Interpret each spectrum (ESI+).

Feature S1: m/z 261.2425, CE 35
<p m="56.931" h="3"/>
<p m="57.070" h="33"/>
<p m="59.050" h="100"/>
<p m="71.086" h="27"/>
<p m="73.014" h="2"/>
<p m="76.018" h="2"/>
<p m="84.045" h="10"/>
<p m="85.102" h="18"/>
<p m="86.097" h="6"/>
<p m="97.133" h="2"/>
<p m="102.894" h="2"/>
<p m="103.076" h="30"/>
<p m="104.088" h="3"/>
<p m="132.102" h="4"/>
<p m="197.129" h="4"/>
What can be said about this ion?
Likely formula C15H32O3 ([M+H]+, ion C15H33O3+). (p = 0.95). tR 5.1 min.
Ranked candidates for C15H32O3 [M+H]+: 1-[2-(2-methoxyethoxy)ethoxy]decane, CCCCCCCCCCOCCOCCOC (0.45) | none of these (0.55)

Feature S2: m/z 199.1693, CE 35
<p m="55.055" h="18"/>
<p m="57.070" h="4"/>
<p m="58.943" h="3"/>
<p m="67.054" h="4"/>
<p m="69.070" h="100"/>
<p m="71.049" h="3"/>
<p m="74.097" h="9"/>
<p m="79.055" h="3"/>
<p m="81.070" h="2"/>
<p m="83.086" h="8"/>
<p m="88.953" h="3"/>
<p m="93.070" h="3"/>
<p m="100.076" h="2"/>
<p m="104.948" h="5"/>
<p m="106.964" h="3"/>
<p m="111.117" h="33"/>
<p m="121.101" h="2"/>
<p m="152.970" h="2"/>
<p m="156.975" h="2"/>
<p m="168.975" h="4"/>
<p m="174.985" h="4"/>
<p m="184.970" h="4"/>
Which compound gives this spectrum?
Ion formula C12H23O2+; adduct and structure open. (p = 1.00). tR 5.1 min.

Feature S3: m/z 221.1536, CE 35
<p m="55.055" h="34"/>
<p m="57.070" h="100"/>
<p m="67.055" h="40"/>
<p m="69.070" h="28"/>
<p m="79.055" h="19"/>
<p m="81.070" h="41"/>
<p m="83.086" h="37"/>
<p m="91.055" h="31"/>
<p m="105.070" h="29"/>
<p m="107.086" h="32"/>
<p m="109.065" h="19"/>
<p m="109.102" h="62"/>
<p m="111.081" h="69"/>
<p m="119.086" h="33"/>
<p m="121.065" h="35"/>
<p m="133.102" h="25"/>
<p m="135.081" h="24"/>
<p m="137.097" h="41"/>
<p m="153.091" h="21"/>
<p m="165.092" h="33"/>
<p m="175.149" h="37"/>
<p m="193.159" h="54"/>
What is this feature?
Ion formula C14H21O2+; adduct and structure open. (p = 1.00). tR 5.1 min.

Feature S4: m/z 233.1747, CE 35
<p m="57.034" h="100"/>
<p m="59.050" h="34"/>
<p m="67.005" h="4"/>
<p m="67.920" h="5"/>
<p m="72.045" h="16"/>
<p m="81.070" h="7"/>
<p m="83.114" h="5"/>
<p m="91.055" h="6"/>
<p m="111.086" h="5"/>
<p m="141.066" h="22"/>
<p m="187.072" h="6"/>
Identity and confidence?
Ion formula C12H25O4+; adduct and structure open. (p = 0.92). tR 5.1 min.

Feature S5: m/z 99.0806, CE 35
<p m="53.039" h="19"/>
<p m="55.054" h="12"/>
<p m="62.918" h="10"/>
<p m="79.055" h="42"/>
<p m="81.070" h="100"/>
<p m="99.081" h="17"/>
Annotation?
Fragments: 81.070 C6H9+, 53.039 C4H5+. Likely formula C6H10O ([M+H]+, ion C6H11O+). (p = 0.77). tR 5.1 min.
Ranked candidates for C6H10O [M+H]+: Cyclohexanone, O=C1CCCCC1 (0.21) | 3-methylcyclopentanone, CC1CCC(=O)C1 (0.08) | 4-hexen-3-one, CC=CC(=O)CC (0.07) | none of these (0.64)

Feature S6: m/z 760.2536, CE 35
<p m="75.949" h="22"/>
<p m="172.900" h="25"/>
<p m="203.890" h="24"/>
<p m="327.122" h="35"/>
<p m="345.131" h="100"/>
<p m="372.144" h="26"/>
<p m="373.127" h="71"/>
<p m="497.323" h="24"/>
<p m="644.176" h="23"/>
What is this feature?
No annotation. tR 5.1 min.

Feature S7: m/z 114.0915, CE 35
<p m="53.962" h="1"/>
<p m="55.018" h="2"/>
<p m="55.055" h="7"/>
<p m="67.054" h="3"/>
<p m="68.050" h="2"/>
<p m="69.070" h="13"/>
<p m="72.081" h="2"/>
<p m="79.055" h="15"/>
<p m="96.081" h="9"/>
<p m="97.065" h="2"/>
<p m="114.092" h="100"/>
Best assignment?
Assigned ions: 79.055 C6H7+, 69.070 C5H9+. Ion formula C6H12NO+; adduct and structure open. (p = 1.00). tR 5.2 min.

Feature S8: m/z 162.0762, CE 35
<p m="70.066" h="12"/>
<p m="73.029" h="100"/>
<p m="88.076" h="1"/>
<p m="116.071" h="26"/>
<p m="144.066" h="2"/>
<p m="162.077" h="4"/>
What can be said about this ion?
Fragment formulas: 116.071 C5H10NO2+, 73.029 C3H5O2+. Ion formula C6H12NO4+; adduct and structure open. (p = 0.99). tR 5.2 min.

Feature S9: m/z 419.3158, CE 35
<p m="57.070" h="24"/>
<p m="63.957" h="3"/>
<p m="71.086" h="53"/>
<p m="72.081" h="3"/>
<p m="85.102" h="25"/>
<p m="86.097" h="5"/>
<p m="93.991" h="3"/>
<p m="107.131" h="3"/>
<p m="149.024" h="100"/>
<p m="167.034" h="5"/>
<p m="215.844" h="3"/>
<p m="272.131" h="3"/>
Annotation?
Level 4: C26H42O4 | [M+H]+. tR 5.2 min.

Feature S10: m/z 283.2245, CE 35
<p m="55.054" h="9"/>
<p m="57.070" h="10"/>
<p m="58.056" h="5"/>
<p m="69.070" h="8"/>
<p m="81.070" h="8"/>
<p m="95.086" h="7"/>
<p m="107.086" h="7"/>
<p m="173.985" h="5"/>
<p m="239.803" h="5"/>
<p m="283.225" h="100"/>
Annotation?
Likely formula C15H32O3 ([M+Na]+, ion C15H32NaO3+). This ion alone may not settle the call. (p = 0.90). tR 5.2 min.

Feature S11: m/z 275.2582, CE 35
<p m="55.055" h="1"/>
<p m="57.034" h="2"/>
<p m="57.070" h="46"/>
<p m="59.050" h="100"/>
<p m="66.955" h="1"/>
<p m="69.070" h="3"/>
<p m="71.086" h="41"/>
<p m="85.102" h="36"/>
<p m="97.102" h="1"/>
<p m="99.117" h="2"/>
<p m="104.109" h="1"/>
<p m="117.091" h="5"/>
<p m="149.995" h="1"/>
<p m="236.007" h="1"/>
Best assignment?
Likely formula C16H34O3 ([M+H]+, ion C16H35O3+). (p = 0.99). tR 5.2 min.
Ranked candidates for C16H34O3 [M+H]+: 1-(1-decoxypropan-2-yloxy)propan-2-ol, CCCCCCCCCCOCC(C)OCC(C)O (0.11) | CC(C)CCCC(C)CCOCC(C)OCC(C)O (in silico) (0.08) | none of these (0.81)

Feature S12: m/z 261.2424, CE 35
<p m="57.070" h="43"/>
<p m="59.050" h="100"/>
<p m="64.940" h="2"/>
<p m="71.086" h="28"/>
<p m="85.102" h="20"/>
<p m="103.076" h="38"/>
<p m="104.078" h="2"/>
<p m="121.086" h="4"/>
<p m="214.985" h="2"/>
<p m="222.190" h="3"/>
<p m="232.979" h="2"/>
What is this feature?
Likely formula C15H32O3 ([M+H]+, ion C15H33O3+). (p = 0.97). tR 5.2 min.
Ranked candidates for C15H32O3 [M+H]+: 1-[2-(2-methoxyethoxy)ethoxy]decane, CCCCCCCCCCOCCOCCOC (0.45) | none of these (0.55)

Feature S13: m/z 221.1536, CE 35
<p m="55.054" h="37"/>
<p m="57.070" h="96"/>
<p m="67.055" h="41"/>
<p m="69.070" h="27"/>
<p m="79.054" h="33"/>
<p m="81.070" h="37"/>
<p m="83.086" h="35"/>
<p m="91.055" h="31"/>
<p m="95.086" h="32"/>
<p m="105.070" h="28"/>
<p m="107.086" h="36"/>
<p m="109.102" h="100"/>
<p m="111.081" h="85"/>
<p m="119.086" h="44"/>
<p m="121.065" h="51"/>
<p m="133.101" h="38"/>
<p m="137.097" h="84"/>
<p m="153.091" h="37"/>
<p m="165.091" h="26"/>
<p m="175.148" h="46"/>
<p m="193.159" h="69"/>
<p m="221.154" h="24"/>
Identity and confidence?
Ion formula C14H21O2+; adduct and structure open. (p = 1.00). tR 5.2 min.

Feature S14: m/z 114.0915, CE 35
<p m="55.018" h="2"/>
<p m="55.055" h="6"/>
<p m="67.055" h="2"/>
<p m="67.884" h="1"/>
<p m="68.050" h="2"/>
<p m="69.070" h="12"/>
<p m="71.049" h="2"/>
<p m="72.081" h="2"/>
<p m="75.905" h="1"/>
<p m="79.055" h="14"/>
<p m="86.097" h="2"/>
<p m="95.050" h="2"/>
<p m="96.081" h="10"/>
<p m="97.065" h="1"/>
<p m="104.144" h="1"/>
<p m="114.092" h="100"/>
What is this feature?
Ion formula C6H12NO+; adduct and structure open. (p = 1.00). tR 5.2 min.

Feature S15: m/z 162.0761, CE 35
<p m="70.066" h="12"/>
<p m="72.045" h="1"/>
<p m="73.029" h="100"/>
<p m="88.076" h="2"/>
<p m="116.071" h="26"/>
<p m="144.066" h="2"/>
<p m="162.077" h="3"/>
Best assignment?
Ion formula C6H12NO4+; adduct and structure open. (p = 0.99). tR 5.3 min.

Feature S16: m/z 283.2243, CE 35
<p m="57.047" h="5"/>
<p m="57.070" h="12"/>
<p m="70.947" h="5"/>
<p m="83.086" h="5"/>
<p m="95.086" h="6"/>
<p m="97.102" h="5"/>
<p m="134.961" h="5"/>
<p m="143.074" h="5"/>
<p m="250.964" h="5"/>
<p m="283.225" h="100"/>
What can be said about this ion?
Likely formula C15H32O3 ([M+Na]+, ion C15H32NaO3+). This ion alone may not settle the call. (p = 0.90). tR 5.3 min.

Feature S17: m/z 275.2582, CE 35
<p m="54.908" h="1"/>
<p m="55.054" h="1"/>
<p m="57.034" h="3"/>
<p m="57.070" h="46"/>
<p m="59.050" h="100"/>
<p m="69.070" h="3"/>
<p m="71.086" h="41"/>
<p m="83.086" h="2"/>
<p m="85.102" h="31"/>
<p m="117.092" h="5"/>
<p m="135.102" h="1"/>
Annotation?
Likely formula C16H34O3 ([M+H]+, ion C16H35O3+). (p = 0.99). tR 5.3 min.
Ranked candidates for C16H34O3 [M+H]+: 1-(1-decoxypropan-2-yloxy)propan-2-ol, CCCCCCCCCCOCC(C)OCC(C)O (0.11) | CC(C)CCCC(C)CCOCC(C)OCC(C)O (in silico) (0.08) | none of these (0.81)

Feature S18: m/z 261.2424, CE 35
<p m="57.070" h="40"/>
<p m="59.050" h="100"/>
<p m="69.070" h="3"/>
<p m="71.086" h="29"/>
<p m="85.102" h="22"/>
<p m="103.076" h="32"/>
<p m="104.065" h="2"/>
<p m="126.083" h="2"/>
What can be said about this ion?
Assigned ions: 103.076 C5H11O2+, 59.050 C3H7O+, 57.070 C4H9+. Likely formula C15H32O3 ([M+H]+, ion C15H33O3+). (p = 0.97). tR 5.3 min.
Ranked candidates for C15H32O3 [M+H]+: 1-[2-(2-methoxyethoxy)ethoxy]decane, CCCCCCCCCCOCCOCCOC (0.45) | none of these (0.55)

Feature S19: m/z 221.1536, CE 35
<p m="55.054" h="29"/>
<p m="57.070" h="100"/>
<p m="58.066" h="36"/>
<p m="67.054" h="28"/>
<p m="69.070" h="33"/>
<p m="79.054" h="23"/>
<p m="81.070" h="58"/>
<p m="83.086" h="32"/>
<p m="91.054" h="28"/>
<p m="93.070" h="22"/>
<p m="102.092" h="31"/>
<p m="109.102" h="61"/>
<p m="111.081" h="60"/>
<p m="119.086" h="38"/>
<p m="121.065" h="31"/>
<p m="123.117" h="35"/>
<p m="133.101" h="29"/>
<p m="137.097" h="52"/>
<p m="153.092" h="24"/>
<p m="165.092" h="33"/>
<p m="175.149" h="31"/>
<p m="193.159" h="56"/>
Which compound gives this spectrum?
Ion formula C14H21O2+; adduct and structure open. (p = 1.00). tR 5.3 min.

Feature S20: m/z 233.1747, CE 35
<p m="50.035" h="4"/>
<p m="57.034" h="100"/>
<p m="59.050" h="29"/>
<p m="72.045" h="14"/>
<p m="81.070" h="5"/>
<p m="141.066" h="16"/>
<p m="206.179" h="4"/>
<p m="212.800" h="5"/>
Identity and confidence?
Ion formula C12H25O4+; adduct and structure open. (p = 0.92). tR 5.3 min.

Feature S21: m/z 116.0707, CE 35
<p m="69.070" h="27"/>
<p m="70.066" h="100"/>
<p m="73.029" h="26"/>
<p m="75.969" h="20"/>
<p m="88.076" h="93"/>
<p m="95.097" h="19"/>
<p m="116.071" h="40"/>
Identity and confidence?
Ion formula C5H10NO2+; adduct and structure open. (p = 0.99). tR 5.3 min.

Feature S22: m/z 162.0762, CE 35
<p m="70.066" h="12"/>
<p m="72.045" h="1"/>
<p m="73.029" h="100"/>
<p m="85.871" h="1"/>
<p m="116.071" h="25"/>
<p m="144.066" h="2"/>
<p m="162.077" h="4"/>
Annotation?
Ion formula C6H12NO4+; adduct and structure open. (p = 0.99). tR 5.3 min.

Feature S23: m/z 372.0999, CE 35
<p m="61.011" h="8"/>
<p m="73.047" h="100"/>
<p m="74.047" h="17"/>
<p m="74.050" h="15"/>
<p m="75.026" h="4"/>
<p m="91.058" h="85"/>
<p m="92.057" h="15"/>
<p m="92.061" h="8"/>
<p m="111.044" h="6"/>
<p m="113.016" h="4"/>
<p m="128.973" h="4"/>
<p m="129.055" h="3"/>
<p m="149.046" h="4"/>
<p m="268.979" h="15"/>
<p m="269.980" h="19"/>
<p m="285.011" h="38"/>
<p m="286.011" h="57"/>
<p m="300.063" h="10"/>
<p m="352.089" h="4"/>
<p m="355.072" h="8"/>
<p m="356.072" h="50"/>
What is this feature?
No annotation. tR 5.3 min.

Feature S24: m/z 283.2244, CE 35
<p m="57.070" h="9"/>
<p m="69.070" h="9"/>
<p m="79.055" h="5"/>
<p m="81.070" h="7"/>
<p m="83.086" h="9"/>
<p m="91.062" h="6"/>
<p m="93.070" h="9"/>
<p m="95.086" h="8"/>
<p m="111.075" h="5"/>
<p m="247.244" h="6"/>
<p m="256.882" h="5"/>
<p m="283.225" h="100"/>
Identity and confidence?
Likely formula C15H32O3 ([M+Na]+, ion C15H32NaO3+). This ion alone may not settle the call. (p = 0.90). tR 5.4 min.

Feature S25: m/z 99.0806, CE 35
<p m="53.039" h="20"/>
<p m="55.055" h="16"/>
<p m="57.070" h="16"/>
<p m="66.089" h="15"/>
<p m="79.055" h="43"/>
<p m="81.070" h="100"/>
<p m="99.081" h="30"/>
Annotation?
Likely formula C6H10O ([M+H]+, ion C6H11O+). (p = 0.96). tR 5.4 min.
Ranked candidates for C6H10O [M+H]+: Methylpentynol, C#CC(C)(O)CC (0.17) | Cyclohexanone, O=C1CCCCC1 (0.06) | 1-cyclobutylethanone, CC(=O)C1CCC1 (0.05) | none of these (0.72)

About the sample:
Organism or sample type: Vibrio cholerae
Instrument: Thermo Fusion Orbitrap
Material: bacterial cells
Strain: N16961 background
Method: rp pos
This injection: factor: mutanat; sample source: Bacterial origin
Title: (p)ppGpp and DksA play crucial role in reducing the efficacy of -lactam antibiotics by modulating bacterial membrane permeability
